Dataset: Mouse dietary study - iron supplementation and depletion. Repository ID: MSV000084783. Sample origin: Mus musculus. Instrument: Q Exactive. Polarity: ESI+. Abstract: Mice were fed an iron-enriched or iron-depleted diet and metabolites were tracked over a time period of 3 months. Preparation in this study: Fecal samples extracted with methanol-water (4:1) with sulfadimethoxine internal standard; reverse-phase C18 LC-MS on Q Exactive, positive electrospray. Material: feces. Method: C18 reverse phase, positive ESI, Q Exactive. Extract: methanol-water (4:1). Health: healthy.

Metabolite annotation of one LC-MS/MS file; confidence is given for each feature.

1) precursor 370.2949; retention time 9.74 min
227.1278 1000 <C12H19O4+ loss of C9H21N>
121.0651 750 <C8H9O+>
165.0912 581 <C10H13O2+>
89.0603 283
85.1018 214 <C6H13+>
124.0868 202
133.0861 193
93.0704 101 <C7H9+>
139.0757 98 <C8H11O2+>
95.0858 63 <C7H11+>
183.1022 55 <C10H15O3+ loss of C11H25NO>
81.0706 49 <C6H9+>
95.0493 48 <C6H7O+>
Assignment: Likely formula C21H36O4 ([M+NH4]+, ion C21H40NO4+). Likely class: Phenol ethers.
Possible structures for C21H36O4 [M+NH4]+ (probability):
CCCCCCC(C)(C)c1ccc(OCCOCCOCCO)cc1 29%
none of these 71%

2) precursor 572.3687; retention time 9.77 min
104.1075 1000 <C5H14NO+>
513.2963 744 <C25H47NaO7P+ loss of C3H9N>
572.3713 232 <C28H56NNaO7P+ precursor>
146.9818 200 <C2H5NaO4P+>
86.0971 141 <C5H12N+>
140.0685 62 <C5H11NNaO2+>
367.3208 51 <C23H43O3+>
Assignment: Likely formula C28H56NO7P ([M+Na]+, ion C28H56NNaO7P+). Likely class: Glycerophospholipids.

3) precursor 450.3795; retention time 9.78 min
95.0861 1000 <C7H11+>
97.1017 771 <C7H13+>
81.0705 627 <C6H9+>
109.1016 571 <C8H13+>
75.0447 488 <C3H7O2+>
83.0862 481 <C6H11+>
111.1172 383 <C8H15+>
249.2574 285
123.1170 276 <C9H15+>
267.2674 259
137.1327 219 <C10H17+>
110.0816 142
125.1327 128 <C9H17+>
103.0397 99 <C4H7O3+>
Assignment: Likely formula C24H48O6 ([M+NH4]+, ion C24H52NO6+).

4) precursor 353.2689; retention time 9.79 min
261.2213 1000 <C18H29O+ loss of C3H8O3>
95.0860 409 <C7H11+>
81.0705 407 <C6H9+>
353.2679 340 <C21H37O4+ precursor>
243.2108 335 <C18H27+ loss of C3H10O4>
109.1016 317 <C8H13+>
121.1014 286 <C9H13+>
135.1169 281 <C10H15+>
93.0704 253 <C7H9+>
149.1325 238 <C11H17+>
107.0859 222 <C8H11+>
123.1171 202 <C9H15+>
173.1326 202 <C13H17+ loss of C8H20O4>
163.1481 166 <C12H19+ loss of C9H18O4>
Assignment: [M+H]+ of MG 18:3, C21H36O4.

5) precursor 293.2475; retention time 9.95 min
95.0861 1000 <C7H11+ loss of C12H22O2>
81.0706 926 <C6H9+>
109.1016 489 <C8H13+ loss of C11H20O2>
123.1171 285 <C9H15+ loss of C10H18O2>
293.2468 216 <C19H33O2+ precursor>
137.1326 145 <C10H17+ loss of C9H16O2>
121.1016 142 <C9H13+ loss of C10H20O2>
93.0704 132 <C7H9+>
135.1168 122 <C10H15+ loss of C9H18O2>
173.1327 115
243.2107 113 <C18H27+ loss of CH6O2>
261.2213 110 <C18H29O+ loss of CH4O>
107.0862 104 <C8H11+ loss of C11H22O2>
131.0856 97 <C10H11+ loss of C9H22O2>
Assignment: Likely formula C19H32O2 ([M+H]+, ion C19H33O2+). Likely class: Fatty Acyls.

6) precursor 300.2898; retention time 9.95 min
300.2902 1000 <C18H38NO2+ precursor>
283.2633 765 <C18H35O2+ loss of NH3>
282.2787 243
95.0862 172 <C7H11+>
81.0707 172 <C6H9+>
85.1018 160 <C6H13+>
109.1017 106 <C8H13+ loss of C10H25NO2>
83.0861 78 <C6H11+>
239.2376 66 <C16H31O+ loss of C2H7NO>
97.1017 66 <C7H13+>
89.0603 55
123.1171 45 <C9H15+ loss of C9H23NO2>
133.0857 32
111.1172 31 <C8H15+ loss of C10H23NO2>
Assignment: The ion is C18H38NO2+. Likely class: Organonitrogen compounds.

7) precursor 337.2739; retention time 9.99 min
337.2739 1000 <C21H37O3+ precursor>
95.0861 462 <C7H11+>
81.0705 441 <C6H9+>
109.1016 262 <C8H13+>
83.0862 168 <C6H11+>
123.1171 129 <C9H15+>
93.0705 128 <C7H9+>
97.1017 122 <C7H13+>
107.0860 104 <C8H11+>
263.2371 104 <C18H31O+ loss of C3H6O2>
121.1015 102 <C9H13+>
79.0549 84 <C6H7+>
133.1013 81 <C10H13+>
245.2267 70 <C18H29+ loss of C3H8O3>
Assignment: The ion is C21H37O3+.

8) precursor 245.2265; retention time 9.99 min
245.2266 1000 <C18H29+ precursor>
161.1327 277 <C12H17+ loss of C6H12>
133.1013 195 <C10H13+ loss of C8H16>
121.1015 195 <C9H13+ loss of C9H16>
175.1482 174 <C13H19+ loss of C5H10>
147.1170 156 <C11H15+ loss of C7H14>
95.0861 146 <C7H11+ loss of C11H18>
163.1482 142 <C12H19+ loss of C6H10>
81.0706 129 <C6H9+ loss of C12H20>
93.0705 114 <C7H9+ loss of C11H20>
107.0860 110 <C8H11+ loss of C10H18>
119.0860 105 <C9H11+ loss of C9H18>
91.0548 100 <C7H7+ loss of C11H22>
149.1327 92 <C11H17+ loss of C7H12>
Assignment: The ion is C18H29+.

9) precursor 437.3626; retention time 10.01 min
123.0444 1000 <C7H7O2+>
419.3527 461 <C27H47O3+ loss of H2O>
137.0597 222 <C8H9O2+>
163.0756 209 <C10H11O2+>
401.3413 204 <C27H45O2+ loss of 2 H2O>
83.0861 129 <C6H11+>
149.0596 126 <C9H9O2+>
97.1019 93 <C7H13+>
81.0708 79 <C6H9+>
177.0920 60 <C11H13O2+>
111.1177 58 <C8H15+>
95.0865 57 <C7H11+>
151.0763 48 <C9H11O2+>
331.2641 47
Assignment: Likely formula C27H48O4 ([M+H]+, ion C27H49O4+). Likely class: Fatty Acyls.
Possible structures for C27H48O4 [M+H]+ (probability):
OCCCCCCCCCCCCCCCCCCCC(O)Cc1cc(O)cc(O)c1 (in silico) 7%
CCCCCCC(O)C(O)CCCCCCCCCCCCCc1cc(O)cc(O)c1 (in silico) 6%
none of these 87%

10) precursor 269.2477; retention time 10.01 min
219.2108 1000 <C16H27+ loss of CH6O2>
135.1170 745 <C10H15+ loss of C7H18O2>
121.1015 679 <C9H13+ loss of C8H20O2>
237.2214 611 <C16H29O+ loss of CH4O>
83.0862 608 <C6H11+ loss of C11H22O2>
81.0705 560 <C6H9+ loss of C11H24O2>
95.0861 555 <C7H11+ loss of C10H22O2>
97.1017 552 <C7H13+ loss of C10H20O2>
149.1326 531
107.0859 416 <C8H11+ loss of C9H22O2>
93.0704 385 <C7H9+ loss of C10H24O2>
109.1016 376 <C8H13+ loss of C9H20O2>
163.1483 308
123.1171 276 <C9H15+ loss of C8H18O2>
Assignment: The ion is C17H33O2+. Likely class: Fatty Acyls.
Possible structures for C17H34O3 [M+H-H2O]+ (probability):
methyl 7-hydroxyhexadecanoate, CCCCCCCCCC(O)CCCCCC(=O)OC 7%
methyl 10-hydroxyhexadecanoate, CCCCCCC(O)CCCCCCCCC(=O)OC 7%
methyl 8-hydroxyhexadecanoate, CCCCCCCCC(O)CCCCCCC(=O)OC 6%
methyl 6-hydroxyhexadecanoate, CCCCCCCCCCC(O)CCCCC(=O)OC 5%
methyl 9-hydroxyhexadecanoate, CCCCCCCC(O)CCCCCCCC(=O)OC 3%
none of these 72%

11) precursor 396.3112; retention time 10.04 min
95.0861 1000 <C7H11+>
81.0706 980 <C6H9+>
245.2266 793 <C18H29+ loss of C5H13NO4>
263.2371 694 <C18H31O+ loss of C5H11NO3>
396.3134 610 <C23H42NO4+ precursor>
109.1017 603 <C8H13+>
123.1172 414 <C9H15+>
161.1327 405 <C12H17+>
337.2741 399 <C21H37O3+ loss of C2H5NO>
121.1015 392 <C9H13+>
133.1013 297 <C10H13+>
83.0863 291 <C6H11+>
97.1018 285 <C7H13+>
163.1484 273 <C12H19+>
Assignment: The ion is C23H42NO4+.

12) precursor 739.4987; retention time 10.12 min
86.0971 1000 <C5H12N+>
116.0710 351 <C5H10NO2+>
120.0811 349 <C8H10N+>
459.3582 317 <C28H47N2O3+>
263.1390 248 <C14H19N2O3+>
89.0602 153
133.0864 79
233.1647 57 <C14H21N2O+>
261.1593 52
504.4387 49 <C27H58N3O5+>
346.2742 48 <C22H36NO2+>
78.1071 46
111.8914 42
175.8384 42
Assignment: Likely formula C42H66N4O7 ([M+H]+, ion C42H67N4O7+). Likely class: Carboxylic acids and derivatives.
Possible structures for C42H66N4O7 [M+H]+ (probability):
CCCCCC=CCC=CCCCCCCCC(=O)NC(C(=O)NC(C(=O)NC(Cc1ccccc1)C(=O)N1CCCC1C(=O)O)C(C)CC)C(C)O (in silico) 18%
none of these 82%

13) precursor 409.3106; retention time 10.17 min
151.0755 1000 <C9H11O2+>
191.1069 406 <C12H15O2+>
109.1015 298 <C8H13+>
409.3079 179 <C28H41O2+ precursor>
203.1798 164 <C15H23+>
205.1226 120 <C13H17O2+>
95.0860 107 <C7H11+>
165.0919 90 <C10H13O2+>
81.0705 90 <C6H9+>
147.1167 79 <C11H15+>
121.1017 79 <C9H13+>
189.1639 69 <C14H21+>
119.0860 68 <C9H11+>
135.1169 66 <C10H15+>
Assignment: The ion is C28H41O2+.

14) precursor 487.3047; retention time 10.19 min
197.0809 1000 <C10H13O4+>
95.0861 118 <C7H11+>
237.1122 98 <C13H17O4+>
109.1016 66 <C8H13+>
81.0706 62 <C6H9+>
107.0857 59 <C8H11+>
151.0751 54 <C9H11O2+>
133.1014 53 <C10H13+>
119.0859 48 <C9H11+>
231.1033 47
93.0704 46 <C7H9+>
121.1016 44 <C9H13+>
181.0855 44 <C10H13O3+>
149.1329 43 <C11H17+>
Assignment: The ion is C29H43O6+. Likely class: Prenol lipids.

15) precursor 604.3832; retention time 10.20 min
151.0755 1000 <C9H11O2+>
191.1065 309 <C12H15O2+>
177.1274 283 <C12H17O+>
81.0705 170 <C6H9+>
207.1012 166 <C12H15O3+>
263.1642 148 <C16H23O3+>
109.1018 131 <C8H13+>
95.0863 116 <C7H11+>
163.1480 93 <C12H19+>
175.0756 91 <C11H11O2+>
141.0182 83 <C6H5O4+>
327.1073 80 <C15H19O8+>
87.0445 72 <C4H7O2+>
149.1326 71 <C11H17+>
Assignment: Likely formula C34H50O8 ([M+NH4]+, ion C34H54NO8+).

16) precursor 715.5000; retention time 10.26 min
86.0970 1000 <C5H12N+>
120.0812 356 <C8H10N+>
435.3583 331 <C26H47N2O3+>
116.0709 298 <C5H10NO2+>
263.1390 225 <C14H19N2O3+>
233.1644 78
322.2741 63 <C20H36NO2+>
261.1597 47 <C15H21N2O2+>
89.0602 45
Assignment: Likely formula C40H66N4O7 ([M+H]+, ion C40H67N4O7+). Likely class: Polypeptides.

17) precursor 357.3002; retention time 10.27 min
339.2893 1000 <C21H39O3+ loss of H2O>
265.2525 951 <C18H33O+ loss of C3H8O3>
121.1014 925 <C9H13+>
247.2420 845 <C18H31+ loss of C3H10O4>
95.0860 782 <C7H11+>
135.1169 777 <C10H15+>
81.0705 597 <C6H9+>
83.0861 536 <C6H11+>
109.1015 508 <C8H13+>
97.1016 499 <C7H13+>
149.1325 367 <C11H17+>
107.0859 338 <C8H11+>
93.0704 273 <C7H9+>
123.1170 209 <C9H15+>
Assignment: [M+H]+ of MG 18:1, C21H40O4; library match, given at the level the spectrum supports. Compound class: monoacylglycerol.

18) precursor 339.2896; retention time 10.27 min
339.2895 1000 <C21H39O3+ precursor>
83.0862 233 <C6H11+>
95.0861 225 <C7H11+>
81.0705 217 <C6H9+>
97.1017 188 <C7H13+>
135.1170 156 <C10H15+>
121.1014 143 <C9H13+>
109.1015 139 <C8H13+>
265.2527 88 <C18H33O+ loss of C3H6O2>
93.0704 85 <C7H9+>
107.0859 84 <C8H11+>
149.1326 82 <C11H17+ loss of C10H22O3>
111.1173 64 <C8H15+>
247.2422 55 <C18H31+ loss of C3H8O3>
Assignment: The ion is C21H39O3+. Likely class: Glycerolipids. Possibly formed in the source. Co-elutes with 17, which gives this ion as a fragment: possibly formed in the source.

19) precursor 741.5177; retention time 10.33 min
86.0970 1000 <C5H12N+>
116.0709 322 <C5H10NO2+>
120.0810 321 <C8H10N+>
461.3739 310 <C28H49N2O3+>
263.1391 202 <C14H19N2O3+>
89.0603 75
233.1649 67 <C14H21N2O+>
348.2888 60
Assignment: Likely formula C42H68N4O7 ([M+H]+, ion C42H69N4O7+).

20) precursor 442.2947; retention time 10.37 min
107.0496 1000 <C7H7O+>
163.1118 432 <C11H15O+>
285.1484 429 <C18H21O3+ loss of C9H19NO>
191.1068 323 <C12H15O2+>
229.0859 297 <C14H13O3+>
247.1697 131 <C16H23O2+ loss of C11H17NO2>
369.2063 114 <C23H29O4+ loss of C4H11N>
442.2948 83 <C27H40NO4+ precursor>
219.1736 69
401.3427 66
313.1428 60
90.9776 48
135.0447 42 <C8H7O2+>
Assignment: Likely formula C27H36O4 ([M+NH4]+, ion C27H40NO4+). Likely class: Benzene and substituted derivatives.

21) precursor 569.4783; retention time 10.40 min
97.1017 1000 <C7H13+>
253.2163 918 <C16H29O2+>
217.1952 849 <C16H25+>
235.2058 775 <C16H27O+>
263.2372 649 <C18H31O+>
83.0862 641 <C6H11+>
281.2478 593 <C18H33O2+>
81.0706 592 <C6H9+>
95.0860 584 <C7H11+>
135.1169 553 <C10H15+>
121.1015 516 <C9H13+>
111.1173 467 <C8H15+>
133.1014 439 <C10H13+>
109.1016 375 <C8H13+>
Assignment: C34H65O6+ fits the precursor and fragments; [M+H]+ of C34H64O6. Structure not assigned.

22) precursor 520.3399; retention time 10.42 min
353.2114 1000 <C23H29O3+ loss of C10H17NO>
297.1487 958 <C19H21O3+>
163.1118 470 <C11H15O+>
175.1119 280 <C12H15O+>
213.0912 197 <C14H13O2+>
269.1540 177 <C18H21O2+>
300.0628 115
89.0603 107
299.0619 97
133.0861 88
241.0859 82 <C15H13O3+>
119.0491 80 <C8H7O+>
167.0557 62
325.2166 50 <C22H29O2+ loss of C11H17NO2>
Assignment: Likely formula C33H42O4 ([M+NH4]+, ion C33H46NO4+).

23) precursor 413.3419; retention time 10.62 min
151.0755 1000 <C9H11O2+>
413.3422 498 <C28H45O2+ precursor>
191.1068 319 <C12H15O2+>
205.1225 304 <C13H17O2+>
165.0913 302 <C10H13O2+>
177.0911 203 <C11H13O2+>
95.0861 105 <C7H11+>
189.0909 83 <C12H13O2+>
81.0705 77 <C6H9+>
83.0861 71 <C6H11+>
109.1017 70 <C8H13+>
179.1070 67 <C11H15O2+>
219.1372 66
203.1071 63 <C13H15O2+>
Assignment: The ion is C28H45O2+. Likely class: Prenol lipids.

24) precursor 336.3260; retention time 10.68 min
319.2996 1000 <C22H39O+ loss of NH3>
95.0861 828 <C7H11+>
81.0705 666 <C6H9+>
109.1016 652 <C8H13+>
336.3262 528 <C22H42NO+ precursor>
83.0862 503 <C6H11+>
97.1017 464 <C7H13+>
301.2892 388 <C22H37+ loss of H2O + NH3>
123.1172 323 <C9H15+>
90.9773 304
121.1014 284 <C9H13+>
135.1170 283 <C10H15+>
133.1014 203 <C10H13+>
111.1172 192 <C8H15+>
Assignment: Likely formula C22H41NO ([M+H]+, ion C22H42NO+).

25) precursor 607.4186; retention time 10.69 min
177.0548 1000 <C10H9O3+>
145.0285 255 <C9H5O2+>
607.4103 199
Assignment: The ion is C35H59O8+. Likely class: Cinnamic acids and derivatives.

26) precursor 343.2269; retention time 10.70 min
207.1018 1000 <C12H15O3+ loss of C10H16>
167.0706 679 <C9H11O3+ loss of C13H20>
343.2263 129 <C22H31O3+ precursor>
81.0707 105 <C6H9+>
123.1171 100 <C9H15+>
177.1646 100 <C13H21+ loss of C9H10O3>
189.0912 88 <C12H13O2+ loss of C10H18O>
95.0863 85 <C7H11+>
163.0758 80 <C10H11O2+ loss of C12H20O>
105.0339 72 <C7H5O+>
121.1015 68 <C9H13+>
109.1018 67 <C8H13+>
189.1634 60 <C14H21+ loss of C8H10O3>
107.0858 47 <C8H11+>
Assignment: The ion is C22H31O3+.

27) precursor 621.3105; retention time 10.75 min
223.0521 1000 <C11H12O3P+>
509.1859 763 <C25H35O7P2+ loss of C8H16>
279.1146 445 <C15H20O3P+>
453.1227 361 <C21H27O7P2+ loss of C12H24>
621.3073 324 <C33H51O7P2+ precursor>
271.2057 276 <C19H27O+>
335.1772 189 <C19H28O3P+>
215.1434 182 <C15H19O+>
241.0627 166 <C11H14O4P+>
397.0603 148 <C17H19O7P2+>
565.2485 146 <C29H43O7P2+ loss of C4H8>
147.1171 106 <C11H15+>
159.0805 106 <C11H11O+>
297.1252 79 <C15H22O4P+>
Assignment: Likely formula C33H50O7P2 ([M+H]+, ion C33H51O7P2+). Likely class: Benzene and substituted derivatives.
Possible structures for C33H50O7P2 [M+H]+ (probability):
CC(C)(C)c1ccc(OP2OCC3(CO2)COP(=O)(Oc2ccc(C(C)(C)C)cc2C(C)(C)C)OC3)c(C(C)(C)C)c1 30%
CC(C)(C)c1ccc(OP2(=O)OCC3(CO2)COP(=O)(c2ccc(C(C)(C)C)cc2C(C)(C)C)OC3)c(C(C)(C)C)c1 (in silico) 4%
none of these 66%

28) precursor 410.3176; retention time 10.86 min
151.0755 1000 <C9H11O2+>
410.3171 451 <C28H42O2+ precursor>
191.1068 416 <C12H15O2+>
189.0911 340 <C12H13O2+>
81.0705 283 <C6H9+>
150.0677 211 <C9H10O2+•>
95.0861 189 <C7H11+>
109.1016 187 <C8H13+>
203.1068 138 <C13H15O2+>
121.1015 127 <C9H13+>
135.1169 124 <C10H15+>
107.0859 116 <C8H11+>
206.1301 114 <C13H18O2+•>
123.1171 86 <C9H15+>
Assignment: Formula only (level 4): ion C28H42O2+; adduct uncertain.

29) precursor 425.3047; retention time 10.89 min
81.0706 1000 <C6H9+>
167.0704 770 <C9H11O3+>
95.0861 657 <C7H11+>
109.1016 508 <C8H13+>
121.1015 397 <C9H13+>
149.1325 310 <C11H17+>
107.0860 294 <C8H11+>
123.1172 257 <C9H15+>
135.1169 257 <C10H15+>
425.3033 222 <C28H41O3+ precursor>
207.1013 213 <C12H15O3+>
93.0707 203 <C7H9+>
137.1326 198 <C10H17+>
165.0912 189 <C10H13O2+>
Assignment: Likely formula C28H40O3 ([M+H]+, ion C28H41O3+). Likely class: Prenol lipids.
Possible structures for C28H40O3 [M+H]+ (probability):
COC1=CC(=O)C(C)=C(CC=C(C)CCC=C(C)CCC=C(C)CCC=C(C)C)C1=O 45%
COC1=CC(=O)C(CC=C(C)CCC=C(C)CCC=C(C)CCC=C(C)C)=C(C)C1=O (in silico) 3%
none of these 52%

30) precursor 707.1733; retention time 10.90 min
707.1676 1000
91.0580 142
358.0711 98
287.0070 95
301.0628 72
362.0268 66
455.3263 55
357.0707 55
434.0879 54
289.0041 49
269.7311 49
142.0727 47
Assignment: No confident match or formula.

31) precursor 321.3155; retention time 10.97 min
321.3150 1000 <C22H41O+ precursor>
95.0861 418 <C7H11+>
83.0861 327 <C6H11+>
97.1017 327 <C7H13+>
81.0704 248 <C6H9+>
109.1016 212 <C8H13+>
303.3047 206 <C22H39+ loss of H2O>
111.1171 181 <C8H15+>
121.1016 137 <C9H13+>
123.1172 127 <C9H15+ loss of C13H26O>
135.1168 122 <C10H15+ loss of C12H26O>
149.1325 102 <C11H17+ loss of C11H24O>
107.0858 82 <C8H11+>
184.8889 67
Assignment: The ion is C22H41O+. Likely class: Fatty Acyls. Possibly formed in the source.

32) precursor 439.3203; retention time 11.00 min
81.0705 1000 <C6H9+>
95.0860 700 <C7H11+>
121.1015 561 <C9H13+>
109.1016 559 <C8H13+>
165.0909 423 <C10H13O2+>
149.1326 392 <C11H17+>
107.0859 373 <C8H11+>
123.1172 365 <C9H15+>
439.3190 343 <C29H43O3+ precursor>
93.0705 329 <C7H9+>
135.1170 302 <C10H15+>
137.1329 219 <C10H17+>
163.1488 199 <C12H19+>
289.1807 185 <C18H25O3+ loss of C11H18>
Assignment: The ion is C29H43O3+. Likely class: Prenol lipids.
Possible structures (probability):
CC(C)=CCCC(C)=CCCC(C)=CCCC(C)(O)CCC12OC1(C)C(=O)C(C)=C(C)C2=O as [M+H-H2O]+ 18%
CC(C)=CCCC(C)=CCCC(C)=CCCC(C)(O)CCC1=C(C)C(=O)C2(C)OC2(C)C1=O as [M+H-H2O]+ 7%
CC(C)=CCCC(C)=CCCC(C)=CCCC1(C)CCc2c(C=O)c(O)c(C)c(C)c2O1 as [M+H]+ 7%
none of these 68%

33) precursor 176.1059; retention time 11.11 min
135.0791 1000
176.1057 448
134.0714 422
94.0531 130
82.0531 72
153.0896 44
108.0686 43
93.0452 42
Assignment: No confident match or formula.
